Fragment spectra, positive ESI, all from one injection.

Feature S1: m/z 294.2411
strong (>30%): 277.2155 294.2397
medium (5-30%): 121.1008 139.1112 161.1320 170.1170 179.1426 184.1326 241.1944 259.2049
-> Composition C18H32NO2+; not identified further. Eluted at 4.9 min.
Fragment ions: 121.1008 C9H13+; 139.1112 C9H15O+; 161.1320 C12H17+; 170.1170 C9H16NO2+; 179.1426 C12H19O+; 184.1326 C10H18NO2+; 241.1944 C18H25+ (2 H2O + NH3 lost); 259.2049 C18H27O+ (H2O + NH3 lost); 277.2155 C18H29O2+ (NH3 lost); 294.2397 precursor

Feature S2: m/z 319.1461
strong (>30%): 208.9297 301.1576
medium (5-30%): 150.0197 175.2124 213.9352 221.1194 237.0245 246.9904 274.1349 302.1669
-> Unassigned. Eluted at 4.7 min.

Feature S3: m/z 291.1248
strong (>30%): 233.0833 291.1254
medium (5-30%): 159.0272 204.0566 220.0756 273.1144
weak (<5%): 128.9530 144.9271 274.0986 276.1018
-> Ion formula probably C16H20ClN2O+. Another ion of the same compound would help confirm this. Eluted at 5.1 min.
Fragment ions: 204.0566 C12H11ClN+ (C4H9NO lost); 220.0756 C12H13ClN2+•; 233.0833 C13H14ClN2+ (C3H6O lost); 273.1144 C16H18ClN2+ (H2O lost); 274.0986 C16H17ClNO+ (NH3 lost); 291.1254 precursor

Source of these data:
Organism: Mus musculus
MS platform: LTQ Orbitrap Velos
Sample: material: brain cortex; time: 1 days; strain: C57BL/6J; extract: MPLEx chloroform/methanol, lipid phase; method: LC-MS/MS lipidomics, positive mode, C18 150 mm; treatment: West Nile virus E218A mutant
Project: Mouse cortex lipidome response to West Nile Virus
Keywords: omics, lipidomics, WNV
